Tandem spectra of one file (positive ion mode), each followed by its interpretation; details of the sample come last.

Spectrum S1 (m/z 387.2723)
206.133 : 133; 205.130 : 1000 (C10H18N2NaO+); 178.120 : 246 (C9H17NNaO+)
Assignment: Composition C20H36N4NaO2+; not identified further. Confidence 0.98. Elutes at 212 s.

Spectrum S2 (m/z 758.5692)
737.975 : 102; 679.015 : 86; 677.947 : 158; 575.508 : 184; 575.449 : 109;
478.345 : 94; 363.251 : 82 (C22H35O4+); 242.038 : 122; 186.084 : 122; 185.068 : 125 (C8H11NO4+•);
184.098 : 161 (C9H14NO3+); 184.072 : 1000; 95.089 : 138; 95.047 : 200
Assignment: PC 34:2, C42H80NO8P, [M+H]+; phosphatidylcholine by its class-specific fragments. Sum composition; the individual chains are not resolved. Elutes at 355 s.

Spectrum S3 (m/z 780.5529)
661.729 : 169; 618.145 : 172; 515.158 : 114; 506.339 : 138 (C29H49NO4P+); 489.255 : 111;
460.932 : 133; 333.175 : 128; 323.182 : 130 (C25H23+); 321.176 : 144; 299.069 : 109;
285.015 : 120 (C11H10O7P+); 232.065 : 170; 184.072 : 1000; 146.991 : 207
Assignment: phosphatidylcholine; PC 36:5; C44H78NO8P; [M+H]+. Only the total of carbons and double bonds is known. Elutes at 370 s.

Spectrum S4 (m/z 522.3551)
522.348 : 86; 504.346 : 38; 339.291 : 40; 258.111 : 49; 185.075 : 101;
184.073 : 1000 (C5H15NO4P+); 124.996 : 108; 104.106 : 133 (C5H14NO+)
Assignment: Level 3: LPC 18:1 | C26H52NO7P | [M+H]+. Double-bond position and branching are not determined. Elutes at 371 s.

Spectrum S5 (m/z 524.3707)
524.375 : 142 (C26H55NO7P+ (precursor)); 498.157 : 93; 373.782 : 77; 317.185 : 89; 316.854 : 79;
302.129 : 98; 185.080 : 86 (C9H13O4+); 184.072 : 1000 (C5H15NO4P+); 163.021 : 105; 130.990 : 125 (C4H4O3P+);
119.095 : 81; 108.048 : 80; 105.108 : 97; 104.107 : 206 (C5H14NO+)
Assignment: [M+H]+ of LPC 18:0, C26H54NO7P (rule-based lipid annotation). Branching and the place of the chain on the backbone are not determined. Elutes at 395 s.

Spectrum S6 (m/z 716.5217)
577.514 : 352; 576.508 : 784 (C33H71NO4P+); 575.503 : 1000 (C37H67O4+); 575.448 : 78; 399.268 : 89 (C22H40O4P+);
337.270 : 107; 306.169 : 76 (C17H24NO4+); 239.233 : 110; 222.239 : 81; 213.059 : 87;
184.072 : 270 (C5H15NO4P+); 175.147 : 111; 137.129 : 137; 119.089 : 95
Assignment: Composition C39H75NO8P+; not identified further. Confidence 0.98. Elutes at 459 s.

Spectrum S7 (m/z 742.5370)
739.494 : 89; 603.531 : 659; 602.527 : 271 (C35H73NO4P+); 601.516 : 1000 (C39H69O4+); 600.503 : 112;
599.499 : 254; 575.496 : 85; 337.273 : 180 (C21H37O3+); 308.293 : 142 (C20H38NO+); 265.254 : 130 (C18H33O+);
245.224 : 95; 149.133 : 111 (C11H17+); 111.083 : 96; 109.102 : 80 (C8H13+)
Assignment: Composition C41H77NO8P+; not identified further. Likely class: Glycerophospholipids. Confidence 0.99. Elutes at 478 s.

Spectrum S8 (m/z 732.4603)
728.510 : 362; 674.485 : 190; 673.463 : 252; 672.464 : 1000; 620.362 : 263 (C38H53O5P+•);
612.426 : 296; 590.585 : 190; 589.567 : 284; 500.290 : 206; 306.173 : 651 (C17H24NO4+);
288.164 : 292; 260.161 : 174; 203.109 : 204; 184.074 : 674
Assignment: The ion is best explained as C41H67NO8P+. Elutes at 501 s.

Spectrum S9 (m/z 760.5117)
577.510 : 128; 576.507 : 352; 575.503 : 969 (C37H67O4+); 350.267 : 68; 337.272 : 54 (C21H37O3+);
313.271 : 64; 263.235 : 42; 239.238 : 97 (C16H31O+); 185.077 : 88; 184.072 : 1000;
123.114 : 52; 109.099 : 37; 95.085 : 38
Assignment: Level 3: PS 34:2 | C40H74NO10P | [M+H]+. Elutes at 509 s.

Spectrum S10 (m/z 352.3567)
352.353 : 265; 272.281 : 30; 271.281 : 156; 270.278 : 1000 (C17H36NO+)
Assignment: Ion C23H46NO+, likely [M+H]+ of C23H45NO; structure open. Confidence 0.91. Elutes at 510 s.
Structure candidates for C23H45NO [M+H]+, most likely first: N-cyclohexylheptadecanamide, CCCCCCCCCCCCCCCCC(=O)NC1CCCCC1 (0.25); CCCCCCCCCCCCCCCC(=O)N(C)C1CCCCC1 (in silico) (0.04); not listed (0.71)

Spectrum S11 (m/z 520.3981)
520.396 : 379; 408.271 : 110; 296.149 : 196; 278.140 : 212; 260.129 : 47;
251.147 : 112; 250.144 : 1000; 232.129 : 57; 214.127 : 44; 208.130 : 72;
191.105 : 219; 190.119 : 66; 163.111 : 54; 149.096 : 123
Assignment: No annotation. Elutes at 524 s.

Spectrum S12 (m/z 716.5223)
576.511 : 497; 575.507 : 1000 (C37H67O4+); 368.216 : 89; 306.290 : 64; 295.204 : 64;
264.263 : 88; 263.237 : 182 (C18H31O+); 239.240 : 176; 217.109 : 70 (C10H17O5+); 184.072 : 152 (C5H15NO4P+);
163.150 : 62; 161.135 : 77; 151.147 : 68 (C11H19+); 123.114 : 123
Assignment: Composition C39H75NO8P+; not identified further. Confidence 0.99. Elutes at 536 s.

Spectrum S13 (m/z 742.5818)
562.519 : 91 (C36H68NO3+); 546.518 : 53; 545.510 : 53; 544.508 : 183 (C36H66NO2+); 383.330 : 53 (C27H43O+);
382.332 : 74 (C23H44NO3+); 352.325 : 44; 294.276 : 96; 286.273 : 187 (C17H36NO2+); 277.270 : 173;
276.267 : 1000 (C19H34N+); 262.252 : 38; 259.241 : 131 (C19H31+); 247.241 : 37
Assignment: [M+H]+ of HexCer 36:2;O3, C42H79NO9. Confidence 0.95. Elutes at 544 s.

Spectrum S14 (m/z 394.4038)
394.398 : 203; 313.327 : 197; 312.324 : 1000 (C20H42NO+)
Assignment: Ion C26H52NO+, likely [M+H]+ of C26H51NO; structure open. Likely class: Fatty Acyls. Confidence 0.94. Elutes at 559 s.
Structure candidates for C26H51NO [M+H]+, most likely first: CCCCCCCCCCCCCCCCCCCC(=O)NC1CCCCC1 (in silico) (0.17); not listed (0.83)

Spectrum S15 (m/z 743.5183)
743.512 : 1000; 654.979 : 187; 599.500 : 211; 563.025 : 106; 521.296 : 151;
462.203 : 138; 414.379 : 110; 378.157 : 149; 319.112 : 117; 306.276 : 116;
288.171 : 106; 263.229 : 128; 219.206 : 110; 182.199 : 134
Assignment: No annotation. Elutes at 650 s.

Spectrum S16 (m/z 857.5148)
857.523 : 170 (C43H79NaO13P+ (precursor)); 597.484 : 68; 576.505 : 33; 575.507 : 169 (C37H67O4+); 284.023 : 52;
283.019 : 1000 (C6H13NaO9P+); 280.015 : 32; 265.011 : 37
Assignment: Ion C43H79NaO13P+, likely [M+Na]+ of C43H79O13P; structure open. Confidence 0.97. Elutes at 731 s.

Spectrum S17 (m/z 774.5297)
591.530 : 187; 590.522 : 327; 589.517 : 486 (C38H69O4+); 578.523 : 188 (C33H73NO4P+); 576.506 : 479;
575.504 : 1000 (C37H67O4+); 337.274 : 156 (C21H37O3+); 332.952 : 125; 300.899 : 162; 264.239 : 170;
184.074 : 263; 162.138 : 131; 158.967 : 172; 97.055 : 141
Assignment: Fragments are those of a phosphatidylserine. Mass fits PS 35:2, C41H76NO10P, as [M+H]+. Sum composition; the individual chains are not resolved. Elutes at 732 s.

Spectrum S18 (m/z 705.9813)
705.988 : 398 (C19H22FKNO20S2+ (precursor)); 677.982 : 191 (C18H22FKNO19S2+); 657.971 : 128; 645.032 : 137; 644.012 : 1000 (C19H22FKO19S+•);
622.025 : 172 (C19H21KNO20+); 602.024 : 458; 582.010 : 216; 576.207 : 120; 557.715 : 109;
540.001 : 139; 518.013 : 143; 501.801 : 165; 423.841 : 131
Assignment: Formula only (level 4): C19H22FNO20S2, [M+K]+. Elutes at 819 s.

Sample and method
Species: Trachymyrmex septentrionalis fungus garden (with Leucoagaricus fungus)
MS platform: maXis
Latitude and longitude as deposited: 33.08 N, 81.77 W
Health: healthy
Method: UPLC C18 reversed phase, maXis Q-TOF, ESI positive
Material: fungus garden
Extract: dichloromethane-methanol 2:1
Setting: Georgia (colony collection site)
Dataset: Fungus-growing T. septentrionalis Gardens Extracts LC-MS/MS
